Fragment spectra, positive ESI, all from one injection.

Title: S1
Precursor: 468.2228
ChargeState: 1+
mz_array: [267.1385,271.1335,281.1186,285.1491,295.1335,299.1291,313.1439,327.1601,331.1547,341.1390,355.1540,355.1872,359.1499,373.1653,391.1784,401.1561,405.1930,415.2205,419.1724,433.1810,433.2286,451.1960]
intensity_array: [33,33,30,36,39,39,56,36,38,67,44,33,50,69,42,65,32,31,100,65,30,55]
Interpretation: The ion is C23H34NO9+. It comes off at 8.1 min.
Peak formulas, by exact mass: m/z 271.1335 C17H19O3+; m/z 285.1491 C18H21O3+; m/z 327.1601 C20H23O4+; m/z 331.1547 C19H23O5+; m/z 341.1390 C20H21O5+; m/z 355.1540 C21H23O5+; m/z 359.1499 C20H23O6+; m/z 373.1653 C21H25O6+; m/z 405.1930 C22H29O7+; m/z 415.2205 C20H33NO8+•; m/z 419.1724 C22H27O8+

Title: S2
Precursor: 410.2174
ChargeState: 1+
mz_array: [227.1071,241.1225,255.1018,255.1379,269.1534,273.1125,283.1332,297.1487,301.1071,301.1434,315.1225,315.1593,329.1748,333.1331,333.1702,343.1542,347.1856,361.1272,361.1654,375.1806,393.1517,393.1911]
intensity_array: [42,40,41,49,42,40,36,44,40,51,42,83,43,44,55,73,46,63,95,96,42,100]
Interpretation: Likely formula C21H28O7 ([M+NH4]+, ion C21H32NO7+). It comes off at 8.1 min.
Peak formulas, by exact mass: m/z 283.1332 C18H19O3+; m/z 297.1487 C19H21O3+; m/z 301.1434 C18H21O4+; m/z 315.1593 C19H23O4+; m/z 329.1748 C20H25O4+; m/z 333.1702 C19H25O5+; m/z 343.1542 C20H23O5+; m/z 347.1856 C20H27O5+; m/z 361.1654 C20H25O6+; m/z 375.1806 C21H27O6+; m/z 393.1911 C21H29O7+

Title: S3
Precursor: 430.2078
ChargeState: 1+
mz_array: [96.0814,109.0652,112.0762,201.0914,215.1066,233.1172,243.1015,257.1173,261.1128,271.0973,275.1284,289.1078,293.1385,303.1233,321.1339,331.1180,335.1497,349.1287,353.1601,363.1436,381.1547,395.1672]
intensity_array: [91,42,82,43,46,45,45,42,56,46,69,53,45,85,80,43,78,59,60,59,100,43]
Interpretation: The ion is C20H32NO9+. It comes off at 8.1 min.
Peak formulas, by exact mass: m/z 109.0652 C7H9O+; m/z 201.0914 C13H13O2+; m/z 215.1066 C14H15O2+; m/z 233.1172 C14H17O3+; m/z 293.1385 C16H21O5+; m/z 303.1233 C17H19O5+; m/z 321.1339 C17H21O6+; m/z 331.1180 C18H19O6+; m/z 335.1497 C18H23O6+; m/z 349.1287 C18H21O7+; m/z 353.1601 C18H25O7+; m/z 381.1547 C19H25O8+

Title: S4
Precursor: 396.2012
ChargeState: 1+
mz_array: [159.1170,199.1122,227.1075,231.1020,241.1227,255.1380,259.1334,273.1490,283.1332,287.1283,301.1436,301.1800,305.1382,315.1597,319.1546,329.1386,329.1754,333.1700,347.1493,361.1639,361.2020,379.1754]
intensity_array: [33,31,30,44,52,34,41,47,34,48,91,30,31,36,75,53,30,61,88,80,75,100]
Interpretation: Likely formula C20H26O7 ([M+NH4]+, ion C20H30NO7+). It comes off at 8.1 min.
Peak formulas, by exact mass: m/z 159.1170 C12H15+; m/z 199.1122 C14H15O+; m/z 231.1020 C14H15O3+; m/z 255.1380 C17H19O2+; m/z 259.1334 C16H19O3+; m/z 273.1490 C17H21O3+; m/z 283.1332 C18H19O3+; m/z 287.1283 C17H19O4+; m/z 301.1436 C18H21O4+; m/z 301.1800 C19H25O3+; m/z 315.1597 C19H23O4+; m/z 319.1546 C18H23O5+; m/z 329.1386 C19H21O5+; m/z 333.1700 C19H25O5+; m/z 347.1493 C19H23O6+; m/z 379.1754 C20H27O7+

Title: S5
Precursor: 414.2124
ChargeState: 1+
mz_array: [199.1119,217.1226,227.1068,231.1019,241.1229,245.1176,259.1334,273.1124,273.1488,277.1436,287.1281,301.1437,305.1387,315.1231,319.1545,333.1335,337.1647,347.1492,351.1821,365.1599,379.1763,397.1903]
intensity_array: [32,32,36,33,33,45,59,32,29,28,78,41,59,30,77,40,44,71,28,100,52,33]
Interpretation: Likely formula C20H28O8 ([M+NH4]+, ion C20H32NO8+). It comes off at 8.2 min.
Peak formulas, by exact mass: m/z 199.1119 C14H15O+; m/z 217.1226 C14H17O2+; m/z 227.1068 C15H15O2+; m/z 273.1488 C17H21O3+; m/z 277.1436 C16H21O4+; m/z 287.1281 C17H19O4+; m/z 301.1437 C18H21O4+; m/z 305.1387 C17H21O5+; m/z 315.1231 C18H19O5+; m/z 319.1545 C18H23O5+; m/z 333.1335 C18H21O6+; m/z 337.1647 C18H25O6+; m/z 347.1492 C19H23O6+; m/z 351.1821 C19H27O6+; m/z 365.1599 C19H25O7+; m/z 379.1763 C20H27O7+

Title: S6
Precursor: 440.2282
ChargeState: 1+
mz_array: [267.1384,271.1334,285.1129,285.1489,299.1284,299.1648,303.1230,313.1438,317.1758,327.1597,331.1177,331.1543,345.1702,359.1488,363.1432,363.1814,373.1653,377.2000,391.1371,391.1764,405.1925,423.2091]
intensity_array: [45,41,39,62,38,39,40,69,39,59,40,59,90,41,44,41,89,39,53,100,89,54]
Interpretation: Likely formula C22H30O8 ([M+NH4]+, ion C22H34NO8+). It comes off at 8.2 min.
Peak formulas, by exact mass: m/z 299.1648 C19H23O3+; m/z 313.1438 C19H21O4+; m/z 317.1758 C19H25O4+; m/z 327.1597 C20H23O4+; m/z 331.1543 C19H23O5+; m/z 345.1702 C20H25O5+; m/z 359.1488 C20H23O6+; m/z 363.1814 C20H27O6+; m/z 373.1653 C21H25O6+; m/z 391.1764 C21H27O7+; m/z 405.1925 C22H29O7+

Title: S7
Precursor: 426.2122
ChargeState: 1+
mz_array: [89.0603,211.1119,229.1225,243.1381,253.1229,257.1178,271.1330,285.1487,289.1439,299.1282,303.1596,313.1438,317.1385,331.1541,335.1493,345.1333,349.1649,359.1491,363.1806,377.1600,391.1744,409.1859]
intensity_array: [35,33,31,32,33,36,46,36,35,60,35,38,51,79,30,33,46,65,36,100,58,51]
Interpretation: Likely formula C21H28O8 ([M+NH4]+, ion C21H32NO8+). It comes off at 8.2 min.
Peak formulas, by exact mass: m/z 89.0603 C4H9O2+; m/z 211.1119 C15H15O+; m/z 229.1225 C15H17O2+; m/z 243.1381 C16H19O2+; m/z 285.1487 C18H21O3+; m/z 289.1439 C17H21O4+; m/z 299.1282 C18H19O4+; m/z 303.1596 C18H23O4+; m/z 313.1438 C19H21O4+; m/z 317.1385 C18H21O5+; m/z 331.1541 C19H23O5+; m/z 335.1493 C18H23O6+; m/z 345.1333 C19H21O6+; m/z 349.1649 C19H25O6+; m/z 359.1491 C20H23O6+; m/z 363.1806 C20H27O6+; m/z 377.1600 C20H25O7+; m/z 409.1859 C21H29O8+

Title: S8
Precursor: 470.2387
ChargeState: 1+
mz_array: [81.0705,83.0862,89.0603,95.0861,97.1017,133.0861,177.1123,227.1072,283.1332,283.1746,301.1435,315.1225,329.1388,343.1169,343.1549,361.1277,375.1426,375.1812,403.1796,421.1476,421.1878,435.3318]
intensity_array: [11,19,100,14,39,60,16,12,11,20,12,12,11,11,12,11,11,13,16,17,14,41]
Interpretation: Likely formula C23H32O9 ([M+NH4]+, ion C23H36NO9+). It comes off at 8.2 min.
Peak formulas, by exact mass: m/z 81.0705 C6H9+; m/z 83.0862 C6H11+; m/z 89.0603 C4H9O2+; m/z 95.0861 C7H11+; m/z 97.1017 C7H13+; m/z 133.0861 C6H13O3+; m/z 177.1123 C8H17O4+; m/z 227.1072 C15H15O2+; m/z 343.1549 C20H23O5+; m/z 375.1812 C21H27O6+; m/z 421.1878 C22H29O8+

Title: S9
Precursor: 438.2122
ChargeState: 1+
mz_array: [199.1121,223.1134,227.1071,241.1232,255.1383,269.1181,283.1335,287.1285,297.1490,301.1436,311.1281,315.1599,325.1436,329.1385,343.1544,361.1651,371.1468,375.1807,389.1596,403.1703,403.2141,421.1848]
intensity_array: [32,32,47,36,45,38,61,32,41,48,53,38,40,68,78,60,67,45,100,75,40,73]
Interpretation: Likely formula C22H28O8 ([M+NH4]+, ion C22H32NO8+). It comes off at 8.2 min.
Peak formulas, by exact mass: m/z 199.1121 C14H15O+; m/z 223.1134 C16H15O+; m/z 227.1071 C15H15O2+; m/z 241.1232 C16H17O2+; m/z 255.1383 C17H19O2+; m/z 287.1285 C17H19O4+; m/z 297.1490 C19H21O3+; m/z 301.1436 C18H21O4+; m/z 311.1281 C19H19O4+; m/z 315.1599 C19H23O4+; m/z 325.1436 C20H21O4+; m/z 329.1385 C19H21O5+; m/z 343.1544 C20H23O5+; m/z 361.1651 C20H25O6+; m/z 375.1807 C21H27O6+; m/z 389.1596 C21H25O7+

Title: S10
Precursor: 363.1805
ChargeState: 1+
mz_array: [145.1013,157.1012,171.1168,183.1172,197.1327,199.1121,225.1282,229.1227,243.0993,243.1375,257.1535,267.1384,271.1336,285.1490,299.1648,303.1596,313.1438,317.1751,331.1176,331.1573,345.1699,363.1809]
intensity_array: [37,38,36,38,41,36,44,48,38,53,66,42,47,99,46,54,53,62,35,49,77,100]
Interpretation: Likely formula C20H26O6 ([M+H]+, ion C20H27O6+). It comes off at 8.2 min.
Peak formulas, by exact mass: m/z 145.1013 C11H13+; m/z 157.1012 C12H13+; m/z 171.1168 C13H15+; m/z 183.1172 C14H15+; m/z 197.1327 C15H17+; m/z 199.1121 C14H15O+; m/z 225.1282 C16H17O+; m/z 229.1227 C15H17O2+; m/z 267.1384 C18H19O2+; m/z 271.1336 C17H19O3+; m/z 285.1490 C18H21O3+; m/z 299.1648 C19H23O3+; m/z 303.1596 C18H23O4+; m/z 313.1438 C19H21O4+; m/z 317.1751 C19H25O4+; m/z 345.1699 C20H25O5+; m/z 363.1809 C20H27O6+ (precursor)

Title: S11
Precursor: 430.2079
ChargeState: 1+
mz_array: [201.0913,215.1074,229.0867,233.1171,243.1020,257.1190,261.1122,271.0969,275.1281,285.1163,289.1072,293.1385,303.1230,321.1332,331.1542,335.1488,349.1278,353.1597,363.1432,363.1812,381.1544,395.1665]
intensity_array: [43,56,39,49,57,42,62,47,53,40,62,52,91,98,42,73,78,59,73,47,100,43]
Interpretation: Likely formula C20H28O9 ([M+NH4]+, ion C20H32NO9+). It comes off at 8.2 min.
Peak formulas, by exact mass: m/z 201.0913 C13H13O2+; m/z 215.1074 C14H15O2+; m/z 229.0867 C14H13O3+; m/z 233.1171 C14H17O3+; m/z 293.1385 C16H21O5+; m/z 303.1230 C17H19O5+; m/z 321.1332 C17H21O6+; m/z 331.1542 C19H23O5+; m/z 353.1597 C18H25O7+; m/z 381.1544 C19H25O8+

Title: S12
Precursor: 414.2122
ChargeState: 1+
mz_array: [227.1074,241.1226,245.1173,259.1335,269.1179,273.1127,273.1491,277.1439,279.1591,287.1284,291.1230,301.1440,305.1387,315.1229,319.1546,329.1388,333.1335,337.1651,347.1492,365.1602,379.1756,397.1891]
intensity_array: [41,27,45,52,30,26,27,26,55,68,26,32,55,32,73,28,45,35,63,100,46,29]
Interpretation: Likely formula C20H28O8 ([M+NH4]+, ion C20H32NO8+). It comes off at 8.3 min.
Peak formulas, by exact mass: m/z 227.1074 C15H15O2+; m/z 269.1179 C17H17O3+; m/z 273.1491 C17H21O3+; m/z 277.1439 C16H21O4+; m/z 279.1591 C16H23O4+; m/z 287.1284 C17H19O4+; m/z 301.1440 C18H21O4+; m/z 305.1387 C17H21O5+; m/z 315.1229 C18H19O5+; m/z 319.1546 C18H23O5+; m/z 329.1388 C19H21O5+; m/z 333.1335 C18H21O6+; m/z 337.1651 C18H25O6+; m/z 347.1492 C19H23O6+; m/z 365.1602 C19H25O7+; m/z 379.1756 C20H27O7+

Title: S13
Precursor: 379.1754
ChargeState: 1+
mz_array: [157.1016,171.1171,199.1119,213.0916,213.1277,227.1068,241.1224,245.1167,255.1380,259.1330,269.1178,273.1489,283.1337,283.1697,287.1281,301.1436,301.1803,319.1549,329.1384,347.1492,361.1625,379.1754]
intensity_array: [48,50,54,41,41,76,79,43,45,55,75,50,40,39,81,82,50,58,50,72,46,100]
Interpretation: The ion is C20H27O7+. It comes off at 8.3 min.
Peak formulas, by exact mass: m/z 157.1016 C12H13+; m/z 171.1171 C13H15+; m/z 199.1119 C14H15O+; m/z 213.0916 C14H13O2+; m/z 213.1277 C15H17O+; m/z 227.1068 C15H15O2+; m/z 241.1224 C16H17O2+; m/z 255.1380 C17H19O2+; m/z 259.1330 C16H19O3+; m/z 269.1178 C17H17O3+; m/z 273.1489 C17H21O3+; m/z 283.1337 C18H19O3+; m/z 283.1697 C19H23O2+; m/z 287.1281 C17H19O4+; m/z 301.1436 C18H21O4+; m/z 301.1803 C19H25O3+; m/z 319.1549 C18H23O5+; m/z 329.1384 C19H21O5+; m/z 347.1492 C19H23O6+; m/z 379.1754 C20H27O7+ (precursor)

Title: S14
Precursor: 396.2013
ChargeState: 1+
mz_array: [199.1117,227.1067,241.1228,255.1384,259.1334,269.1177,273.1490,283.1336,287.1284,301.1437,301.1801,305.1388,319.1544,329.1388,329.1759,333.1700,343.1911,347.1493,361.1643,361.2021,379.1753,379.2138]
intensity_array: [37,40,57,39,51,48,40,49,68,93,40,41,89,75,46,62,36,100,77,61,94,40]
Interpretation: Likely formula C20H26O7 ([M+NH4]+, ion C20H30NO7+). It comes off at 8.3 min.
Peak formulas, by exact mass: m/z 199.1117 C14H15O+; m/z 255.1384 C17H19O2+; m/z 259.1334 C16H19O3+; m/z 269.1177 C17H17O3+; m/z 273.1490 C17H21O3+; m/z 283.1336 C18H19O3+; m/z 287.1284 C17H19O4+; m/z 301.1437 C18H21O4+; m/z 301.1801 C19H25O3+; m/z 305.1388 C17H21O5+; m/z 319.1544 C18H23O5+; m/z 329.1388 C19H21O5+; m/z 333.1700 C19H25O5+; m/z 347.1493 C19H23O6+; m/z 379.1753 C20H27O7+

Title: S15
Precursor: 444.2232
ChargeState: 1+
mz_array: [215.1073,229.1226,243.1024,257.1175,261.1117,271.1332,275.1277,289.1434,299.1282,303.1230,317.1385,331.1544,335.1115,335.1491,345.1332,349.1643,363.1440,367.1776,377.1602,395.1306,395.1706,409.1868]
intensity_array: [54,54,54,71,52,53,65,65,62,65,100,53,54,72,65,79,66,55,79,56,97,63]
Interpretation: Likely formula C21H30O9 ([M+NH4]+, ion C21H34NO9+). It comes off at 8.3 min.
Peak formulas, by exact mass: m/z 215.1073 C14H15O2+; m/z 229.1226 C15H17O2+; m/z 243.1024 C15H15O3+; m/z 299.1282 C18H19O4+; m/z 317.1385 C18H21O5+; m/z 331.1544 C19H23O5+; m/z 335.1491 C18H23O6+; m/z 345.1332 C19H21O6+; m/z 363.1440 C19H23O7+; m/z 367.1776 C19H27O7+; m/z 377.1602 C20H25O7+; m/z 395.1706 C20H27O8+; m/z 409.1868 C21H29O8+

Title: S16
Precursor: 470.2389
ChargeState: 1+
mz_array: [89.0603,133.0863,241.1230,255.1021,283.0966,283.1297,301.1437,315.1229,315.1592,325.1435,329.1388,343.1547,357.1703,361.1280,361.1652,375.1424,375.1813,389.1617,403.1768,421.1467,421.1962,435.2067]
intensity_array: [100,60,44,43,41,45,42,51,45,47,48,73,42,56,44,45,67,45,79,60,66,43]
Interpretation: Likely formula C23H32O9 ([M+NH4]+, ion C23H36NO9+). It comes off at 8.3 min.
Peak formulas, by exact mass: m/z 89.0603 C4H9O2+; m/z 133.0863 C6H13O3+; m/z 241.1230 C16H17O2+; m/z 255.1021 C16H15O3+; m/z 325.1435 C20H21O4+; m/z 343.1547 C20H23O5+; m/z 357.1703 C21H25O5+; m/z 361.1652 C20H25O6+; m/z 375.1813 C21H27O6+; m/z 389.1617 C21H25O7+; m/z 403.1768 C22H27O7+

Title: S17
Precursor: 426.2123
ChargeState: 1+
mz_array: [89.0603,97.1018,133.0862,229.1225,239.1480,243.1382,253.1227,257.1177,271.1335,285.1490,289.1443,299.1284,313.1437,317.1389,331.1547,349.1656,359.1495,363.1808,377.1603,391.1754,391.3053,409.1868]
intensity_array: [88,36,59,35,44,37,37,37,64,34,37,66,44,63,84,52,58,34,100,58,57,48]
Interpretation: Likely formula C21H28O8 ([M+NH4]+, ion C21H32NO8+). It comes off at 8.3 min.
Peak formulas, by exact mass: m/z 89.0603 C4H9O2+; m/z 97.1018 C7H13+; m/z 133.0862 C6H13O3+; m/z 229.1225 C15H17O2+; m/z 243.1382 C16H19O2+; m/z 285.1490 C18H21O3+; m/z 289.1443 C17H21O4+; m/z 299.1284 C18H19O4+; m/z 313.1437 C19H21O4+; m/z 317.1389 C18H21O5+; m/z 331.1547 C19H23O5+; m/z 349.1656 C19H25O6+; m/z 359.1495 C20H23O6+; m/z 363.1808 C20H27O6+; m/z 377.1603 C20H25O7+; m/z 391.1754 C21H27O7+; m/z 409.1868 C21H29O8+

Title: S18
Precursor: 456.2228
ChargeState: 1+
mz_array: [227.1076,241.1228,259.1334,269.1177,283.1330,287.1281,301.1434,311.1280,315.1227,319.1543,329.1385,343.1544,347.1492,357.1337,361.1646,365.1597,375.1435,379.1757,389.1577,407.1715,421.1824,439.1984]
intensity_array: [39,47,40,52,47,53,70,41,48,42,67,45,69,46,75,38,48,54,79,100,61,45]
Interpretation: The ion is C22H34NO9+. It comes off at 8.3 min.
Peak formulas, by exact mass: m/z 227.1076 C15H15O2+; m/z 241.1228 C16H17O2+; m/z 259.1334 C16H19O3+; m/z 311.1280 C19H19O4+; m/z 319.1543 C18H23O5+; m/z 329.1385 C19H21O5+; m/z 343.1544 C20H23O5+; m/z 347.1492 C19H23O6+; m/z 357.1337 C20H21O6+; m/z 361.1646 C20H25O6+; m/z 365.1597 C19H25O7+; m/z 379.1757 C20H27O7+; m/z 407.1715 C21H27O8+; m/z 439.1984 C22H31O9+

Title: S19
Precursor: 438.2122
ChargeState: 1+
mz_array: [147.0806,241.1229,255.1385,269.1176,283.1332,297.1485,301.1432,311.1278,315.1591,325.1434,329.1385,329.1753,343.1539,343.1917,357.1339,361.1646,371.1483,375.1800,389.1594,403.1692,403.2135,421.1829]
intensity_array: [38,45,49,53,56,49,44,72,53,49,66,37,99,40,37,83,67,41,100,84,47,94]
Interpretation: Likely formula C22H28O8 ([M+NH4]+, ion C22H32NO8+). It comes off at 8.3 min.
Peak formulas, by exact mass: m/z 147.0806 C10H11O+; m/z 241.1229 C16H17O2+; m/z 255.1385 C17H19O2+; m/z 297.1485 C19H21O3+; m/z 311.1278 C19H19O4+; m/z 315.1591 C19H23O4+; m/z 325.1434 C20H21O4+; m/z 329.1385 C19H21O5+; m/z 329.1753 C20H25O4+; m/z 343.1539 C20H23O5+; m/z 343.1917 C21H27O4+; m/z 357.1339 C20H21O6+; m/z 361.1646 C20H25O6+; m/z 389.1594 C21H25O7+

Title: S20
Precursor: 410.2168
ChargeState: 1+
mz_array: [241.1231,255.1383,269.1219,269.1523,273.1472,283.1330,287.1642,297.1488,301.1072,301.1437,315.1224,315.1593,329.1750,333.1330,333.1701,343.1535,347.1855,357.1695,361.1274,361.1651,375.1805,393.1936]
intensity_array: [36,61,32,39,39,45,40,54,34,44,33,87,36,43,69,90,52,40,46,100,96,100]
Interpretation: Likely formula C21H28O7 ([M+NH4]+, ion C21H32NO7+). It comes off at 8.3 min.
Peak formulas, by exact mass: m/z 283.1330 C18H19O3+; m/z 287.1642 C18H23O3+; m/z 297.1488 C19H21O3+; m/z 301.1437 C18H21O4+; m/z 315.1593 C19H23O4+; m/z 329.1750 C20H25O4+; m/z 333.1701 C19H25O5+; m/z 347.1855 C20H27O5+; m/z 361.1651 C20H25O6+; m/z 375.1805 C21H27O6+; m/z 393.1936 C21H29O7+

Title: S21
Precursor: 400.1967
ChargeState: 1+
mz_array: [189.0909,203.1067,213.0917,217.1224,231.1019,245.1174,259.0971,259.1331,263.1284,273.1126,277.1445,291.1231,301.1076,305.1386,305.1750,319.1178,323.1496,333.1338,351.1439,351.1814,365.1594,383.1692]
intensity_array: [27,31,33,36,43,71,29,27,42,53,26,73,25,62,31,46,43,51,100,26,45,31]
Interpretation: Likely formula C19H26O8 ([M+NH4]+, ion C19H30NO8+). It comes off at 8.3 min.
Peak formulas, by exact mass: m/z 189.0909 C12H13O2+; m/z 203.1067 C13H15O2+; m/z 213.0917 C14H13O2+; m/z 217.1224 C14H17O2+; m/z 259.1331 C16H19O3+; m/z 263.1284 C15H19O4+; m/z 273.1126 C16H17O4+; m/z 277.1445 C16H21O4+; m/z 291.1231 C16H19O5+; m/z 301.1076 C17H17O5+; m/z 305.1386 C17H21O5+; m/z 305.1750 C18H25O4+; m/z 319.1178 C17H19O6+; m/z 323.1496 C17H23O6+; m/z 333.1338 C18H21O6+; m/z 351.1439 C18H23O7+; m/z 365.1594 C19H25O7+

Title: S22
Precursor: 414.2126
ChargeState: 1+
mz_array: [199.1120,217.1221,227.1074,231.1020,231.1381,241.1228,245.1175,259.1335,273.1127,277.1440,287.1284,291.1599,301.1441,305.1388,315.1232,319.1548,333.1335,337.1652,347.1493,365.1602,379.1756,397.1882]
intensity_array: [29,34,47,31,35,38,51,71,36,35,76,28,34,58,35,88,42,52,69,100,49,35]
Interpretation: Likely formula C20H28O8 ([M+NH4]+, ion C20H32NO8+). It comes off at 8.4 min.
Peak formulas, by exact mass: m/z 199.1120 C14H15O+; m/z 217.1221 C14H17O2+; m/z 227.1074 C15H15O2+; m/z 231.1381 C15H19O2+; m/z 277.1440 C16H21O4+; m/z 287.1284 C17H19O4+; m/z 291.1599 C17H23O4+; m/z 301.1441 C18H21O4+; m/z 305.1388 C17H21O5+; m/z 315.1232 C18H19O5+; m/z 319.1548 C18H23O5+; m/z 333.1335 C18H21O6+; m/z 337.1652 C18H25O6+; m/z 347.1493 C19H23O6+; m/z 365.1602 C19H25O7+; m/z 379.1756 C20H27O7+; m/z 397.1882 C20H29O8+

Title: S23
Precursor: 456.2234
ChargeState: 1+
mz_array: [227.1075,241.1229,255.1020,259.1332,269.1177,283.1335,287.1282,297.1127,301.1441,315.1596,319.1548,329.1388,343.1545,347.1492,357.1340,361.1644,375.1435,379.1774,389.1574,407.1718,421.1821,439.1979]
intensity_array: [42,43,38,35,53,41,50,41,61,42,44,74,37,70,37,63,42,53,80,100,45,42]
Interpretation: Likely formula C22H30O9 ([M+NH4]+, ion C22H34NO9+). It comes off at 8.4 min.
Peak formulas, by exact mass: m/z 227.1075 C15H15O2+; m/z 241.1229 C16H17O2+; m/z 259.1332 C16H19O3+; m/z 315.1596 C19H23O4+; m/z 319.1548 C18H23O5+; m/z 329.1388 C19H21O5+; m/z 343.1545 C20H23O5+; m/z 347.1492 C19H23O6+; m/z 357.1340 C20H21O6+; m/z 379.1774 C20H27O7+; m/z 407.1718 C21H27O8+; m/z 439.1979 C22H31O9+

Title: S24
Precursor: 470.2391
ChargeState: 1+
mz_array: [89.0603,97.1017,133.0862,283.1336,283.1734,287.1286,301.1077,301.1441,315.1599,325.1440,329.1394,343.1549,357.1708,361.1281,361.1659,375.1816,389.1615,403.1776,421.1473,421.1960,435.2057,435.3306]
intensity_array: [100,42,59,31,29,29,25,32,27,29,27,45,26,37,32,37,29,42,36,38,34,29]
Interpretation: Likely formula C23H32O9 ([M+NH4]+, ion C23H36NO9+). It comes off at 8.4 min.
Peak formulas, by exact mass: m/z 89.0603 C4H9O2+; m/z 97.1017 C7H13+; m/z 133.0862 C6H13O3+; m/z 325.1440 C20H21O4+; m/z 343.1549 C20H23O5+; m/z 357.1708 C21H25O5+; m/z 361.1659 C20H25O6+; m/z 375.1816 C21H27O6+; m/z 389.1615 C21H25O7+; m/z 403.1776 C22H27O7+

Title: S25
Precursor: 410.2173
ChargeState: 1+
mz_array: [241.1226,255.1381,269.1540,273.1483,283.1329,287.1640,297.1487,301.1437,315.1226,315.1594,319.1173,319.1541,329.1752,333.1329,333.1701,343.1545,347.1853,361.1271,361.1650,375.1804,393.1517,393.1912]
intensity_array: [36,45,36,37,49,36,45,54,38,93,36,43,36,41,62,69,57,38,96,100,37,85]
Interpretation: Likely formula C21H28O7 ([M+NH4]+, ion C21H32NO7+). It comes off at 8.4 min.
Peak formulas, by exact mass: m/z 269.1540 C18H21O2+; m/z 283.1329 C18H19O3+; m/z 297.1487 C19H21O3+; m/z 301.1437 C18H21O4+; m/z 315.1594 C19H23O4+; m/z 319.1541 C18H23O5+; m/z 329.1752 C20H25O4+; m/z 333.1701 C19H25O5+; m/z 343.1545 C20H23O5+; m/z 347.1853 C20H27O5+; m/z 361.1650 C20H25O6+; m/z 375.1804 C21H27O6+; m/z 393.1912 C21H29O7+

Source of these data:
Source given for the study: environmental samples
Instrument: Q Exactive
Preparation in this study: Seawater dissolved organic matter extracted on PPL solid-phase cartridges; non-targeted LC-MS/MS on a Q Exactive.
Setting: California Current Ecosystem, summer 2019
Extract: PPL solid-phase extraction
Material: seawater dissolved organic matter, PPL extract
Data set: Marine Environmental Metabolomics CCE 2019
